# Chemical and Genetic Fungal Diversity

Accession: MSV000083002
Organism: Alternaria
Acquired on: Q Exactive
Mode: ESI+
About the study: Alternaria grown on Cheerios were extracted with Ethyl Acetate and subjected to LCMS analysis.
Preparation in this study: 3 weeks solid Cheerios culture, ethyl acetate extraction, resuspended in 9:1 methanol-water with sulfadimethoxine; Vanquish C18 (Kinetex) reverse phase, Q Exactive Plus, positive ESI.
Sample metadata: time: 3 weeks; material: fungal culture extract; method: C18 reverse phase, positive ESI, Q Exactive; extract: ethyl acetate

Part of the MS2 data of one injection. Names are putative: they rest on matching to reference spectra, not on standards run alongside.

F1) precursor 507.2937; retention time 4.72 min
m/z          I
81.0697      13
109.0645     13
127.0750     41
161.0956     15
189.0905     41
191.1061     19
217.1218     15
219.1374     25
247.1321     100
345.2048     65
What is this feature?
The ion is C28H43O8+. Estimated probability 0.94.
Annotated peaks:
  81.0697 C6H9+
  109.0645 C7H9O+
  127.0750 C7H11O2+
  161.0956 C11H13O+
  189.0905 C12H13O2+
  191.1061 C12H15O2+
  217.1218 C14H17O2+
  219.1374 C14H19O2+
  247.1321 C15H19O3+
  345.2048 C21H29O4+

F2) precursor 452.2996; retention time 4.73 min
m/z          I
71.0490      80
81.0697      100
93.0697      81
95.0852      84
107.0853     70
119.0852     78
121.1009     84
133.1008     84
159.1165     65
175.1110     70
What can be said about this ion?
C25H42NO6+; most likely C25H38O6 as [M+NH4]+. No structure assigned. Estimated probability 0.96.
Annotated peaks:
  71.0490 C4H7O+
  81.0697 C6H9+
  93.0697 C7H9+
  95.0852 C7H11+
  107.0853 C8H11+
  119.0852 C9H11+
  133.1008 C10H13+
  159.1165 C12H15+
  175.1110 C12H15O+

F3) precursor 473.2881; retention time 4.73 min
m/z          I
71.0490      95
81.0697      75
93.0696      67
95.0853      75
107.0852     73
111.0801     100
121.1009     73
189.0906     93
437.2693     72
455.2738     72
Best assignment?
The ion is C28H41O6+. Estimated probability 0.94.
Annotated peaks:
  71.0490 C4H7O+
  81.0697 C6H9+
  93.0696 C7H9+
  95.0853 C7H11+
  107.0852 C8H11+
  111.0801 C7H11O+
  189.0906 C12H13O2+

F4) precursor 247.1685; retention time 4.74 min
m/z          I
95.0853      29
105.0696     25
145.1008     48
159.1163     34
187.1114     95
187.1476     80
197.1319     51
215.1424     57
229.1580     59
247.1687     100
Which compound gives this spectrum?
The ion is C16H23O2+. Class: Prenol lipids. Estimated probability 1.00.
Annotated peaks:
  95.0853 C7H11+
  105.0696 C8H9+
  145.1008 C11H13+
  159.1163 C12H15+ (C4H8O2 lost)
  187.1114 C13H15O+ (C3H8O lost)
  187.1476 C14H19+ (C2H4O2 lost)
  197.1319 C15H17+ (CH6O2 lost)
  215.1424 C15H19O+ (CH4O lost)
  229.1580 C16H21O+ (H2O lost)
  247.1687 C16H23O2+ precursor

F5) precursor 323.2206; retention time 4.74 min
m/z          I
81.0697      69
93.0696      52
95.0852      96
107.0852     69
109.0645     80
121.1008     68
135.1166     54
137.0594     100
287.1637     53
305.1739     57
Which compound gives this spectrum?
The ion is C19H31O4+. Estimated probability 1.00.
Annotated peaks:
  81.0697 C6H9+
  93.0696 C7H9+
  95.0852 C7H11+
  107.0852 C8H11+
  109.0645 C7H9O+
  135.1166 C10H15+
  137.0594 C8H9O2+

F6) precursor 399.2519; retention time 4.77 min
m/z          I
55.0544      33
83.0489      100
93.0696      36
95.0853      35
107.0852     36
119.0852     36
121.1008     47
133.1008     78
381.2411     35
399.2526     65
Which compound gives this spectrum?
The ion is C25H35O4+. Estimated probability 1.00.
Annotated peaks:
  55.0544 C4H7+
  83.0489 C5H7O+
  93.0696 C7H9+
  95.0853 C7H11+
  107.0852 C8H11+
  119.0852 C9H11+
  133.1008 C10H13+
  381.2411 C25H33O3+ (H2O lost)
  399.2526 C25H35O4+ precursor

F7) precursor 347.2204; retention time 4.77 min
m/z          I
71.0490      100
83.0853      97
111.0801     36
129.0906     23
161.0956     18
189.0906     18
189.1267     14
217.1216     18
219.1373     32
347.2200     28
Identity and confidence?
The ion is C21H31O4+. Estimated probability 0.99.
Annotated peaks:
  71.0490 C4H7O+
  83.0853 C6H11+
  111.0801 C7H11O+
  129.0906 C7H13O2+
  161.0956 C11H13O+
  189.0906 C12H13O2+
  189.1267 C13H17O+
  217.1216 C14H17O2+
  219.1373 C14H19O2+
  347.2200 C21H31O4+ precursor

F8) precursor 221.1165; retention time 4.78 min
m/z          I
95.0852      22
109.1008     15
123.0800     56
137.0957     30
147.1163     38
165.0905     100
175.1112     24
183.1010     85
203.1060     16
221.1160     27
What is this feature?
The ion is C13H17O3+. Estimated probability 1.00.
Annotated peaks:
  95.0852 C7H11+
  109.1008 C8H13+
  123.0800 C8H11O+ (C5H6O2 lost)
  137.0957 C9H13O+ (C4H4O2 lost)
  147.1163 C11H15+ (C2H2O3 lost)
  165.0905 C10H13O2+ (C3H4O lost)
  175.1112 C12H15O+ (CH2O2 lost)
  183.1010 C10H15O3+ (C3H2 lost)
  203.1060 C13H15O2+ (H2O lost)
  221.1160 C13H17O3+ precursor

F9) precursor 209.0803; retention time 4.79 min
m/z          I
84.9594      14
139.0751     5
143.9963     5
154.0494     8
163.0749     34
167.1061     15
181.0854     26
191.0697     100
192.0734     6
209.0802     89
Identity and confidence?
C11H13O4+; most likely C11H12O4 as [M+H]+. No structure assigned. Estimated probability 0.84.
Annotated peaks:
  139.0751 C8H11O2+ (C3H2O2 lost)
  163.0749 C10H11O2+ (CH2O2 lost)
  181.0854 C10H13O3+ (CO lost)
  191.0697 C11H11O3+ (H2O lost)
  209.0802 C11H13O4+ precursor
Chance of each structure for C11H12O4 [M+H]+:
  6-Methoxymellein, COc1cc(O)c2c(c1)CC(C)OC2=O, p=6%
  Monaschromone, Cc1c(O)cc2c(c1O)C(=O)OC(C)C2, p=4%
  2,4-dihydroxy-3-methyl-6-(2-oxopropyl)benzaldehyde, CC(=O)Cc1cc(O)c(C)c(O)c1C=O, p=3%
  none of these, p=87%

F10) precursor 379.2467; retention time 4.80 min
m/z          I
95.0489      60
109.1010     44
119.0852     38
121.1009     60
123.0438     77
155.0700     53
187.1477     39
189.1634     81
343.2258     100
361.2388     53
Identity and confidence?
The ion is C22H35O5+. Class: Prenol lipids. Estimated probability 1.00.
Annotated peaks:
  95.0489 C6H7O+
  109.1010 C8H13+
  119.0852 C9H11+
  123.0438 C7H7O2+
  155.0700 C8H11O3+
  187.1477 C14H19+
  189.1634 C14H21+
  343.2258 C22H31O3+ (2 H2O lost)

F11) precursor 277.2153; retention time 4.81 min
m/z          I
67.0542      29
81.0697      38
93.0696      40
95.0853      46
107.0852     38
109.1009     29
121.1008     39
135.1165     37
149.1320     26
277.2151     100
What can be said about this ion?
The ion is C18H29O2+. Estimated probability 1.00.
Annotated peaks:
  67.0542 C5H7+
  81.0697 C6H9+
  93.0696 C7H9+
  95.0853 C7H11+
  107.0852 C8H11+
  109.1009 C8H13+
  135.1165 C10H15+
  149.1320 C11H17+
  277.2151 C18H29O2+ precursor

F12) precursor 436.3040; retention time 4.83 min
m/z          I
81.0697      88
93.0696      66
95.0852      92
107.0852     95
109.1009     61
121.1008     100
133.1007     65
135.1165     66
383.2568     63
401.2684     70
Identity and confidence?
The ion is C25H42NO5+. Class: Prenol lipids. Estimated probability 0.99.
Annotated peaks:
  81.0697 C6H9+
  93.0696 C7H9+
  95.0852 C7H11+
  107.0852 C8H11+
  109.1009 C8H13+
  133.1007 C10H13+
  135.1165 C10H15+
  383.2568 C25H35O3+ (2 H2O + NH3 lost)
  401.2684 C25H37O4+ (H2O + NH3 lost)

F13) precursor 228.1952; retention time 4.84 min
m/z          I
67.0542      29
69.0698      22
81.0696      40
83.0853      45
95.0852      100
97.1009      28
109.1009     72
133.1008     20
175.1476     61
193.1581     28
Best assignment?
The ion is C13H26NO2+. Class: Fatty Acyls. Estimated probability 1.00.
Annotated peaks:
  67.0542 C5H7+
  69.0698 C5H9+
  81.0696 C6H9+
  83.0853 C6H11+
  95.0852 C7H11+
  97.1009 C7H13+
  109.1009 C8H13+
  133.1008 C10H13+ (C3H13NO2 lost)
  175.1476 C13H19+ (2 H2O + NH3 lost)
  193.1581 C13H21O+ (H2O + NH3 lost)

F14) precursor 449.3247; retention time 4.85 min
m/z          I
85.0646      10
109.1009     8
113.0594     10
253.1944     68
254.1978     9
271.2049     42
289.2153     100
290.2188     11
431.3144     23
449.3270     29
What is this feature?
The ion is C27H45O5+. Class: Steroids and steroid derivatives. Estimated probability 1.00.
Annotated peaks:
  85.0646 C5H9O+
  109.1009 C8H13+
  113.0594 C6H9O2+
  271.2049 C19H27O+
  289.2153 C19H29O2+
  431.3144 C27H43O4+ (H2O lost)
  449.3270 C27H45O5+ precursor

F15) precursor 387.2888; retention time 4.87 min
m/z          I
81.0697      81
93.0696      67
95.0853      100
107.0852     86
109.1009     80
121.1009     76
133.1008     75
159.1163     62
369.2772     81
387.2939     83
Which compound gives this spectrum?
No annotation.

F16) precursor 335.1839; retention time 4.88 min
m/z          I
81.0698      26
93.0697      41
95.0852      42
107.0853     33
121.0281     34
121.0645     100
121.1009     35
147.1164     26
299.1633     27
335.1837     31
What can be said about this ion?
The ion is C19H27O5+. Estimated probability 1.00.
Annotated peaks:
  81.0698 C6H9+
  93.0697 C7H9+
  95.0852 C7H11+
  107.0853 C8H11+
  121.0281 C7H5O2+
  121.0645 C8H9O+
  147.1164 C11H15+
  299.1633 C19H23O3+ (2 H2O lost)
  335.1837 C19H27O5+ precursor

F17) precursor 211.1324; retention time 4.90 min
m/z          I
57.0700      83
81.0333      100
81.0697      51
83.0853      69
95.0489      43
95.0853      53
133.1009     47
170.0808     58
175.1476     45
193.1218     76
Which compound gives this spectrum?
Level 4: C12H19O3+.
Annotated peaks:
  57.0700 C4H9+
  81.0333 C5H5O+
  81.0697 C6H9+
  83.0853 C6H11+
  95.0489 C6H7O+
  95.0853 C7H11+
  133.1009 C10H13+ (C2H6O3 lost)
  193.1218 C12H17O2+ (H2O lost)

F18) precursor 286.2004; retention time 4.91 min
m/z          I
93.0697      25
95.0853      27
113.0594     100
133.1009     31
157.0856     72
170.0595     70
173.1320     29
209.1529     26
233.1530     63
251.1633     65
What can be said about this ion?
C15H28NO4+; most likely C15H24O4 as [M+NH4]+. No structure assigned. Estimated probability 0.99.
Annotated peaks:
  93.0697 C7H9+
  95.0853 C7H11+
  113.0594 C6H9O2+
  133.1009 C10H13+
  157.0856 C8H13O3+
  173.1320 C13H17+
  209.1529 C13H21O2+ (C2H7NO2 lost)
  233.1530 C15H21O2+ (2 H2O + NH3 lost)
  251.1633 C15H23O3+ (H2O + NH3 lost)

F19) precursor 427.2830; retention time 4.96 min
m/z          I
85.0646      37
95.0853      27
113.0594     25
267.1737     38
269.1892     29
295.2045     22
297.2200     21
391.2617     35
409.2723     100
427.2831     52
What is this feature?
The ion is C27H39O4+. Class: Steroids and steroid derivatives. Estimated probability 0.99.
Annotated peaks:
  85.0646 C5H9O+
  95.0853 C7H11+
  113.0594 C6H9O2+
  267.1737 C19H23O+
  269.1892 C19H25O+
  295.2045 C21H27O+
  297.2200 C21H29O+
  391.2617 C27H35O2+ (2 H2O lost)
  409.2723 C27H37O3+ (H2O lost)
  427.2831 C27H39O4+ precursor

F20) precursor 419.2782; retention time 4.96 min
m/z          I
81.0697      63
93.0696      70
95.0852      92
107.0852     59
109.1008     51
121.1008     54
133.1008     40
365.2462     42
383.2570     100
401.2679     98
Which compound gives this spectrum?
C25H39O5+; most likely C25H38O5 as [M+H]+. No structure assigned. Estimated probability 0.87.
Annotated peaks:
  81.0697 C6H9+
  93.0696 C7H9+
  95.0852 C7H11+
  107.0852 C8H11+
  109.1008 C8H13+
  133.1008 C10H13+
  365.2462 C25H33O2+ (3 H2O lost)
  383.2570 C25H35O3+ (2 H2O lost)
  401.2679 C25H37O4+ (H2O lost)

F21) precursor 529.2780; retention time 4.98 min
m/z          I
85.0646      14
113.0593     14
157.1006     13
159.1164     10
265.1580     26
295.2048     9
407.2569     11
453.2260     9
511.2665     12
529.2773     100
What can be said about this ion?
The ion is C30H41O8+. Estimated probability 0.97.
Annotated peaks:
  85.0646 C5H9O+
  113.0593 C6H9O2+
  157.1006 C12H13+
  159.1164 C12H15+
  265.1580 C19H21O+
  295.2048 C21H27O+
  407.2569 C27H35O3+
  453.2260 C27H33O6+ (C3H8O2 lost)
  511.2665 C30H39O7+ (H2O lost)
  529.2773 C30H41O8+ precursor

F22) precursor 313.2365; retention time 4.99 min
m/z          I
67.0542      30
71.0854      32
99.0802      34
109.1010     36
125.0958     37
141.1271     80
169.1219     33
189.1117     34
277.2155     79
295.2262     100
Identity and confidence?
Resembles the [M+H-H2O]+ spectrum of FA 18:2;O3 (m/z 311.2217); the precursor differs by +H2. That gives C18H33O4+. Treat the relationship as a lead only.
Annotated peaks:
  67.0542 C5H7+
  71.0854 C5H11+
  99.0802 C6H11O+
  109.1010 C8H13+
  125.0958 C8H13O+
  277.2155 C18H29O2+ (2 H2O lost)
  295.2262 C18H31O3+ (H2O lost)

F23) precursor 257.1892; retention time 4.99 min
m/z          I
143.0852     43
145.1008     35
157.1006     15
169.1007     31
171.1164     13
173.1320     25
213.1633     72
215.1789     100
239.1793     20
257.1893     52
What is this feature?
The ion is C18H25O+. Estimated probability 0.99.
Annotated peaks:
  143.0852 C11H11+
  145.1008 C11H13+
  157.1006 C12H13+
  169.1007 C13H13+ (C5H12O lost)
  171.1164 C13H15+ (C5H10O lost)
  173.1320 C13H17+ (C5H8O lost)
  213.1633 C16H21+ (C2H4O lost)
  215.1789 C16H23+ (C2H2O lost)
  239.1793 C18H23+ (H2O lost)
  257.1893 C18H25O+ precursor

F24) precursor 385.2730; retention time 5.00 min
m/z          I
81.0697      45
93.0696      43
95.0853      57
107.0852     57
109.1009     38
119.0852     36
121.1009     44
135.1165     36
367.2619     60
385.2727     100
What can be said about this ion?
Putatively terpestacin (C25H38O4, [M+H-H2O]+): CC1=CCC2(C)C(=O)C(O)=C(C(C)CO)C2CC=C(C)C(O)CCC(C)=CCC1. Belongs to Organic oxygen compounds > Organooxygen compounds.
Annotated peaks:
  81.0697 C6H9+
  93.0696 C7H9+
  95.0853 C7H11+
  107.0852 C8H11+
  109.1009 C8H13+
  119.0852 C9H11+
  135.1165 C10H15+
  367.2619 C25H35O2+ (H2O lost)
  385.2727 C25H37O3+ precursor

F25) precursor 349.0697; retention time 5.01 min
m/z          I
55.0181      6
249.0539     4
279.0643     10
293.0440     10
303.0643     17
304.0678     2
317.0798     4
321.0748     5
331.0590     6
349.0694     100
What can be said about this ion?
C20H13O6+; most likely C20H12O6 as [M+H]+. No structure assigned. Estimated probability 0.96.
Annotated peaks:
  55.0181 C3H3O+
  249.0539 C16H9O3+
  279.0643 C17H11O4+ (C3H2O2 lost)
  293.0440 C17H9O5+ (C3H4O lost)
  303.0643 C19H11O4+ (CH2O2 lost)
  321.0748 C19H13O5+ (CO lost)
  331.0590 C20H11O5+ (H2O lost)
  349.0694 C20H13O6+ precursor
Chance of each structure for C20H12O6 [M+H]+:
  Hortein, O=C1CCC(=O)c2c1c(O)c(O)c1c2-c2ccc(O)c3c(O)ccc-1c23, p=20%
  none of these, p=80%

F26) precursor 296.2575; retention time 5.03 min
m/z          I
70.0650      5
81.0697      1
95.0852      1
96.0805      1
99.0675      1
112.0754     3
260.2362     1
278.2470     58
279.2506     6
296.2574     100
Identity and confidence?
The ion is C18H34NO2+. Estimated probability 1.00.
Annotated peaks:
  70.0650 C4H8N+
  112.0754 C6H10NO+
  278.2470 C18H32NO+ (H2O lost)
  296.2574 C18H34NO2+ precursor

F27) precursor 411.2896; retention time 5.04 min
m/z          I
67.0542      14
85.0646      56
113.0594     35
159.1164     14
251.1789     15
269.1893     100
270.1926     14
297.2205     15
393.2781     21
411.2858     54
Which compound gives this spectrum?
The ion is C27H39O3+. Class: Steroids and steroid derivatives. Estimated probability 1.00.
Annotated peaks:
  67.0542 C5H7+
  85.0646 C5H9O+
  113.0594 C6H9O2+
  159.1164 C12H15+
  251.1789 C19H23+
  269.1893 C19H25O+
  297.2205 C21H29O+
  393.2781 C27H37O2+ (H2O lost)
  411.2858 C27H39O3+ precursor

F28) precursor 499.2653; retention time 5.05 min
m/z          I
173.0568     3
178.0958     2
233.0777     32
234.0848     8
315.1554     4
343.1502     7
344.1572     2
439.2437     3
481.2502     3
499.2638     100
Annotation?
C27H40NaO7+; most likely C27H40O7 as [M+Na]+. No structure assigned. Estimated probability 0.99.
Annotated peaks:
  173.0568 C9H10NaO2+
  233.0777 C11H14NaO4+
  234.0848 C11H15NaO4+•
  315.1554 C17H24NaO4+
  343.1502 C18H24NaO5+
  439.2437 C25H36NaO5+ (C2H4O2 lost)
  499.2638 C27H40NaO7+ precursor
Chance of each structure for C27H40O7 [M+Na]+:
  asnovolin I, COC(=O)CCC1(C)C(C(C)(C)O)CCC(C)C12CC1(C)C(C)=C(C(=O)OC)C(=O)C(C)=C1O2, p=13%
  none of these, p=87%

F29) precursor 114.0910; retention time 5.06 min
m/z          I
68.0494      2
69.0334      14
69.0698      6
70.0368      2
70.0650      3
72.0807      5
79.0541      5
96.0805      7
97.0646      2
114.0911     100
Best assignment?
The ion is C6H12NO+. Estimated probability 1.00.
Annotated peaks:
  68.0494 C4H6N+ (C2H6O lost)
  69.0334 C4H5O+ (C2H7N lost)
  69.0698 C5H9+ (CH3NO lost)
  70.0650 C4H8N+ (C2H4O lost)
  72.0807 C4H10N+ (C2H2O lost)
  79.0541 C6H7+ (H2O + NH3 lost)
  96.0805 C6H10N+ (H2O lost)
  97.0646 C6H9O+ (NH3 lost)
  114.0911 C6H12NO+ precursor

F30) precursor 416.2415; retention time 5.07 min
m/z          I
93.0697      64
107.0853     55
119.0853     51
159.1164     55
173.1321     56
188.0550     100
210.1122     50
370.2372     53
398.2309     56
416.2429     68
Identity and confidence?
C24H34NO5+; most likely C24H33NO5 as [M+H]+. No structure assigned. Estimated probability 0.95.
Annotated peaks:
  93.0697 C7H9+
  107.0853 C8H11+
  119.0853 C9H11+
  159.1164 C12H15+
  173.1321 C13H17+
  188.0550 C7H10NO5+
  210.1122 C11H16NO3+
  370.2372 C23H32NO3+ (CH2O2 lost)
  398.2309 C24H32NO4+ (H2O lost)
  416.2429 C24H34NO5+ precursor

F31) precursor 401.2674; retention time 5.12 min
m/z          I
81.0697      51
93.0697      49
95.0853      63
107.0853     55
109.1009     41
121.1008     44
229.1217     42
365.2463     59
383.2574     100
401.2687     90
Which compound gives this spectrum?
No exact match. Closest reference: terpestacin, CC1=CCC2(C)C(=O)C(O)=C(C(C)CO)C2CC=C(C)C(O)CCC(C)=CCC1 ([M+H-H2O]+ 385.2737), shifted by +15.9949 (+O). Ion formula C25H37O4+. Reads as an extra oxygen (hydroxylated or oxidized form). The link is tentative.
Annotated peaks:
  81.0697 C6H9+
  93.0697 C7H9+
  95.0853 C7H11+
  107.0853 C8H11+
  109.1009 C8H13+
  229.1217 C15H17O2+
  365.2463 C25H33O2+ (2 H2O lost)
  383.2574 C25H35O3+ (H2O lost)
  401.2687 C25H37O4+ precursor

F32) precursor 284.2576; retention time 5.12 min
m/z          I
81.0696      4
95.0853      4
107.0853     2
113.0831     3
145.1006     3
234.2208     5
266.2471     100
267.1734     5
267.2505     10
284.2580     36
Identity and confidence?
C17H34NO2+; most likely C17H33NO2 as [M+H]+. No structure assigned. Estimated probability 0.90.
Annotated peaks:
  234.2208 C16H28N+ (CH6O2 lost)
  266.2471 C17H32NO+ (H2O lost)
  284.2580 C17H34NO2+ precursor

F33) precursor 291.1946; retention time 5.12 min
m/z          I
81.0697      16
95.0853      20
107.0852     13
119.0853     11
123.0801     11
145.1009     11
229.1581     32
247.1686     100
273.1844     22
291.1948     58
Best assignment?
The ion is C18H27O3+. Estimated probability 1.00.
Annotated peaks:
  81.0697 C6H9+
  95.0853 C7H11+
  107.0852 C8H11+
  119.0853 C9H11+
  123.0801 C8H11O+
  145.1009 C11H13+
  229.1581 C16H21O+ (C2H6O2 lost)
  247.1686 C16H23O2+ (C2H4O lost)
  273.1844 C18H25O2+ (H2O lost)
  291.1948 C18H27O3+ precursor

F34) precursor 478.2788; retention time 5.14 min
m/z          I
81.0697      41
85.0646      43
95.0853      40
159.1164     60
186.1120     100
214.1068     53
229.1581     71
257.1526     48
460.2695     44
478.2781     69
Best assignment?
The ion is C26H40NO7+. Estimated probability 0.97.
Annotated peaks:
  81.0697 C6H9+
  85.0646 C5H9O+
  95.0853 C7H11+
  159.1164 C12H15+
  186.1120 C9H16NO3+
  214.1068 C10H16NO4+
  229.1581 C16H21O+
  257.1526 C17H21O2+
  460.2695 C26H38NO6+ (H2O lost)
  478.2781 C26H40NO7+ precursor

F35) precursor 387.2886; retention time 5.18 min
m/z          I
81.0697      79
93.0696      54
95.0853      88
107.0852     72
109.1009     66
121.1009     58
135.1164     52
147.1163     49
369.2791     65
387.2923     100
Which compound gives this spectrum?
No confident match or formula.

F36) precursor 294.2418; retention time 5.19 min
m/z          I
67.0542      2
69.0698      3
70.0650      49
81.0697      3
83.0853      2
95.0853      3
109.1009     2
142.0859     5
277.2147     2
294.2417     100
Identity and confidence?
The ion is C18H32NO2+. Estimated probability 1.00.
Annotated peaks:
  67.0542 C5H7+
  69.0698 C5H9+
  81.0697 C6H9+
  83.0853 C6H11+
  95.0853 C7H11+
  109.1009 C8H13+
  277.2147 C18H29O2+ (NH3 lost)
  294.2417 C18H32NO2+ precursor

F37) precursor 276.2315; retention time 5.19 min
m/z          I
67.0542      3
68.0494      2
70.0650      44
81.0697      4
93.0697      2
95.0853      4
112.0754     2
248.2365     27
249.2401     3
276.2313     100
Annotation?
The ion is C18H30NO+. Estimated probability 0.96.
Annotated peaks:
  67.0542 C5H7+
  68.0494 C4H6N+
  70.0650 C4H8N+
  81.0697 C6H9+
  93.0697 C7H9+
  95.0853 C7H11+
  112.0754 C6H10NO+
  248.2365 C17H30N+ (CO lost)
  276.2313 C18H30NO+ precursor

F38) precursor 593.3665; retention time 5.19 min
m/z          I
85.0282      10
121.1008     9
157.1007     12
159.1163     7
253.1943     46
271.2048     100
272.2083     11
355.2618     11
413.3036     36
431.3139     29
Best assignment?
C33H53O9+; most likely C33H52O9 as [M+H]+. No structure assigned. Class: Steroids and steroid derivatives. Estimated probability 0.94.
Annotated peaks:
  85.0282 C4H5O2+
  157.1007 C12H13+
  159.1163 C12H15+
  253.1943 C19H25+
  271.2048 C19H27O+
  355.2618 C24H35O2+
  413.3036 C27H41O3+
  431.3139 C27H43O4+
